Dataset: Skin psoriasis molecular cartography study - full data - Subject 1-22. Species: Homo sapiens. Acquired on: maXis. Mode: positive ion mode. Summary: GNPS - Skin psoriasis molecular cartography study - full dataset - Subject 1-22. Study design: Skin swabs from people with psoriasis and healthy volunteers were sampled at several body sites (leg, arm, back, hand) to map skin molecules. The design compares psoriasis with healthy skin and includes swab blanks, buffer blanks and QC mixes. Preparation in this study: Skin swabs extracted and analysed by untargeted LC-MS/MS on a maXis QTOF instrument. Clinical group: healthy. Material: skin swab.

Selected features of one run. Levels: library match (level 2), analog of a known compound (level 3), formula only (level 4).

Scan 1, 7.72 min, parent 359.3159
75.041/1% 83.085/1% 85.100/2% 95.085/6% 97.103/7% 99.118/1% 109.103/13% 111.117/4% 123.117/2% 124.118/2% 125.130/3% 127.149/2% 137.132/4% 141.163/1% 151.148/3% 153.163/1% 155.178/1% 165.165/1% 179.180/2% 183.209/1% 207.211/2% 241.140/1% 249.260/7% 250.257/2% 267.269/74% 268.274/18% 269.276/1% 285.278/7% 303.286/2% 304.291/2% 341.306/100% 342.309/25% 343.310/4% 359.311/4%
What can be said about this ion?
The ion is C21H43O4+. Estimated probability 1.00.
Annotated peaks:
- 95.085: C7H11+
- 111.117: C8H15+
- 137.132: C10H17+
- 267.269: C18H35O+ (loss of C3H8O3)
- 285.278: C18H37O2+ (loss of C3H6O2)
- 341.306: C21H41O3+ (loss of H2O)

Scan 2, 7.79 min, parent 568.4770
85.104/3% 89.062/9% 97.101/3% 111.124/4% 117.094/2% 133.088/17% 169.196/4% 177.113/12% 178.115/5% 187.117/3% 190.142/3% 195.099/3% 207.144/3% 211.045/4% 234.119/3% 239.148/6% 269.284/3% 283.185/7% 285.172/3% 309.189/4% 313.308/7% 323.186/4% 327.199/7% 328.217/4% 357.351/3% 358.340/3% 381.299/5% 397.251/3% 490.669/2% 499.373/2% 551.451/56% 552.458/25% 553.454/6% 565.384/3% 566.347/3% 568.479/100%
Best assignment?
The ion is C30H66NO8+. Class: Organooxygen compounds. Estimated probability 0.98.
Annotated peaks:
- 97.101: C7H13+
- 169.196: C12H25+
- 239.148: C10H23O6+
- 269.284: C18H37O+
- 309.189: C14H29O7+
- 327.199: C14H31O8+
- 551.451: C30H63O8+ (loss of NH3)
- 568.479: C30H66NO8+ precursor

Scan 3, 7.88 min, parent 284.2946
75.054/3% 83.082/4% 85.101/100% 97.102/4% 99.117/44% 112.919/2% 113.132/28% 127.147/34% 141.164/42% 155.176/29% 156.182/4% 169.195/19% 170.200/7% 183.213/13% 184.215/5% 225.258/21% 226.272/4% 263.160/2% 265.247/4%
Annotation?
The ion is C18H38NO+. Estimated probability 0.99.
Annotated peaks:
- 85.101: C6H13+
- 99.117: C7H15+
- 113.132: C8H17+
- 141.164: C10H21+
- 169.195: C12H25+
- 225.258: C16H33+ (loss of C2H5NO)

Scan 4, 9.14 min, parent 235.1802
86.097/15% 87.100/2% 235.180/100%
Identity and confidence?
Ion C14H23N2O+, likely [M+H]+ of C14H22N2O; structure open. Estimated probability 0.98.
Annotated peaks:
- 86.097: C5H12N+
- 235.180: C14H23N2O+ precursor

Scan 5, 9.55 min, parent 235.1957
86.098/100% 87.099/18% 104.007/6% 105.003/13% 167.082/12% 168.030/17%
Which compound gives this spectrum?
Unassigned.

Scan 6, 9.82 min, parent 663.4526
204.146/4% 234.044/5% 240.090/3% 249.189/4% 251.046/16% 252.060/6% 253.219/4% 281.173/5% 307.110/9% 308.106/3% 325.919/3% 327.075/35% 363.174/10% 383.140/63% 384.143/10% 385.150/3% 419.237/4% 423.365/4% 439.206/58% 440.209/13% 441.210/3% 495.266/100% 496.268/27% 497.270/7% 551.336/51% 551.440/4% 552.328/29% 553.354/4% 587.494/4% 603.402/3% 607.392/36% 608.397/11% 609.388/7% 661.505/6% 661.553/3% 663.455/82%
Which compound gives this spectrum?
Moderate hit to Tris(2,4-di-tert-butylphenyl)phosphate, CC(C)(C)c1ccc(OP(=O)(Oc2ccc(C(C)(C)C)cc2C(C)(C)C)Oc2ccc(C(C)(C)C)cc2C(C)(C)C)c(C(C)(C)C)c1; C42H63O4P as [M+H]+. The formula is firmer than the structure.
Annotated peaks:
- 383.140: C22H24O4P+
- 439.206: C26H32O4P+
- 495.266: C30H40O4P+
- 607.392: C38H56O4P+ (loss of C4H8)
- 663.455: C42H64O4P+ precursor
